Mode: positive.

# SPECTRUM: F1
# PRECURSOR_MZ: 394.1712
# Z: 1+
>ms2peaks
59.050;99 [C3H7O+]
60.053;5
67.055;2
73.029;2
79.054;19 [C6H7+]
85.029;10 [C4H5O2+]
91.054;4
93.070;5 [C7H9+]
107.049;19 [C7H7O+]
109.101;45 [C8H13+]
110.105;3
113.023;5 [C5H5O3+]
119.086;10 [C9H11+]
123.044;4
131.034;2
137.097;46 [C9H13O+]
138.100;7
141.019;62 [C6H5O4+]
147.081;5 [C10H11O+]
159.029;11 [C6H7O5+]
165.091;100 [C10H13O2+]
166.095;10
183.102;17 [C10H15O3+]
341.123;6 [C16H21O8+ (2 H2O + NH3 lost)]
Call: Ion C16H28NO10+, likely [M+NH4]+ of C16H24O10; structure open. Eluted at 2.1 min.

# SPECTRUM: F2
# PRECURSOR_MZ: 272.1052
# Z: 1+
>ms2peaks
70.066;5
71.050;2
89.060;3
90.977;6
139.031;9 [C8H8Cl+]
166.042;5 [C9H9ClN+]
167.026;3 [C9H8ClO+]
182.037;9 [C9H9ClNO+ (C4H10O2 lost)]
184.053;3 [C9H11ClNO+ (C4H8O2 lost)]
192.911;2
206.074;4
254.095;100 [C13H17ClNO2+ (H2O lost)]
255.098;17
256.092;18
272.105;6 [precursor]
Call: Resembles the [M+H]+ spectrum of hydroxybupropion (CC(NC(C)(C)CO)C(=O)c1cccc(Cl)c1, m/z 256.1099); the precursor differs by +O. (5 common, 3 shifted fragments) Formula C13H18ClNO3, [M+H]+. The link is tentative. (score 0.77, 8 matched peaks). Eluted at 2.5 min.

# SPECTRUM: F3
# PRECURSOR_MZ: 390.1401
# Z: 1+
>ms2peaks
57.070;9 [C4H9+]
71.086;12 [C5H11+]
85.028;3
105.070;3
107.086;3
133.065;7 [C9H9O+]
141.019;10 [C6H5O4+]
149.024;100 [C8H5O3+]
151.076;43 [C9H11O2+]
152.079;3
153.091;12 [C9H13O2+]
167.034;11 [C8H7O4+]
179.071;10 [C10H11O3+]
181.086;4
Call: Ion C16H24NO10+, likely [M+NH4]+ of C16H20O10; structure open. Class: Organooxygen compounds. Eluted at 2.6 min.

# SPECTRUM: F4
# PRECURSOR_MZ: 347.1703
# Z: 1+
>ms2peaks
62.933;5
64.978;7
66.067;5
80.948;52
82.945;12
90.977;28
93.070;20 [C7H9+]
95.086;10 [C7H11+]
107.086;35 [C8H11+]
119.086;6 [C9H11+]
135.117;100 [C10H15+]
136.121;18
141.019;42 [C6H5O4+]
153.128;71 [C10H17O+]
154.131;8
157.161;6
220.065;8
220.936;9
260.108;7
293.138;10
311.339;7
334.210;7
344.978;7
Call: Ion formula C16H27O8+; adduct and structure open. Eluted at 3.0 min.

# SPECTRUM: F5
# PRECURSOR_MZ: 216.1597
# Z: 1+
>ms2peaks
57.070;73 [C4H9+]
58.074;3
65.060;3
72.081;100 [C4H10N+]
73.085;6
80.948;69
81.070;5 [C6H9+]
85.065;9 [C5H9O+]
90.977;20
97.065;4 [C6H9O+]
99.081;3 [C6H11O+]
110.133;3
115.076;3
117.150;3
121.101;5
123.081;5
132.102;99 [C6H14NO2+ (C5H8O lost)]
133.106;8
138.868;3
138.979;3
155.071;4
156.139;17 [C9H18NO+ (C2H4O2 lost)]
157.142;3
162.990;3
176.972;4
181.123;3
184.134;10 [C10H18NO2+ (CH4O lost)]
210.045;3
213.932;3
216.160;4 [precursor]
Call: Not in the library, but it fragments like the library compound (CCCCC(=O)NC(CCC)C(=O)O) offset by +14.0157 = +CH2. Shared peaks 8, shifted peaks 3. Formula C11H21NO3, [M+H]+. The link is tentative. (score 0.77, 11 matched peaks). Eluted at 3.4 min.

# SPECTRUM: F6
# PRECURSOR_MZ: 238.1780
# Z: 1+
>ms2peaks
57.079;5
57.946;5
58.066;12 [C3H8N+]
62.949;5
72.081;7 [C4H10N+]
79.918;5
84.960;8
86.097;17 [C5H12N+]
89.060;5
90.977;9
93.070;6 [C7H9+]
95.086;13 [C7H11+]
101.060;10 [C5H9O2+]
121.102;19 [C9H13+]
123.081;100 [C8H11O+]
126.128;11 [C8H16N+]
135.045;15
135.117;7 [C10H15+]
139.112;7 [C9H15O+ (C3H10NNaO lost)]
145.101;7
146.061;8
147.068;9
167.155;7
179.107;8
181.050;16
181.086;7
194.118;8
210.819;6
216.952;6
234.870;6
234.962;11
238.178;19 [precursor]
Call: Ion formula C12H25NNaO2+; adduct and structure open. This ion alone may not settle the call. Eluted at 3.6 min.

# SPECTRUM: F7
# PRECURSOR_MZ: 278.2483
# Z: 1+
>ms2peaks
55.055;5 [C4H7+]
57.070;9 [C4H9+]
64.978;9
67.055;18 [C5H7+]
69.070;8 [C5H9+]
80.948;97
81.070;39 [C6H9+]
83.086;8 [C6H11+]
90.977;26
93.070;6 [C7H9+]
95.086;34 [C7H11+]
96.089;5
97.065;5 [C6H9O+]
105.070;6 [C8H9+]
107.086;12 [C8H11+]
109.101;21 [C8H13+]
119.086;6 [C9H11+]
121.101;9 [C9H13+]
123.117;14 [C9H15+]
133.102;6 [C10H13+]
135.117;17 [C10H15+]
137.133;8 [C10H17+]
147.118;5 [C11H15+]
149.133;11 [C11H17+]
163.112;15 [C11H15O+]
163.148;6 [C12H19+]
165.127;5 [C11H17O+]
173.133;5
177.164;5 [C13H21+]
201.164;5 [C15H21+ (C3H11NO lost)]
219.175;100 [C15H23O+ (C3H9N lost)]
220.178;9
243.212;10 [C18H27+ (H2O + NH3 lost)]
261.221;19 [C18H29O+ (NH3 lost)]
262.225;6
278.248;22 [precursor]
Call: Ion formula C18H32NO+; adduct and structure open. This ion alone may not settle the call. Eluted at 5.3 min.

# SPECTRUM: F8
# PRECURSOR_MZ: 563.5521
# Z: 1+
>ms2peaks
57.070;10 [C4H9+]
64.978;5
69.070;12 [C5H9+]
71.086;8 [C5H11+]
81.070;15 [C6H9+]
83.086;18 [C6H11+]
84.009;5 [C3H2NO2+]
86.060;6 [C4H8NO+]
90.977;12
91.892;10
95.086;15 [C7H11+]
97.102;16 [C7H13+]
109.101;8 [C8H13+]
111.081;6 [C7H11O+]
112.112;4 [C7H14N+]
114.092;7 [C6H12NO+]
123.117;10 [C9H15+]
126.906;5
128.107;5 [C7H14NO+]
135.117;13 [C10H15+]
149.133;14 [C11H17+]
161.956;5
180.194;5
247.242;18 [C18H31+]
265.253;27 [C18H33O+]
282.280;100 [C18H36NO+]
283.283;24
306.687;6
422.159;7
Call: Ion formula C36H71N2O2+; adduct and structure open. Class: Fatty Acyls. Eluted at 6.6 min.

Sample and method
Source: Homo sapiens
Instrument: Q Exactive
Material: serum
Study: U19 T1000 Serum Untargeted Metabolomics
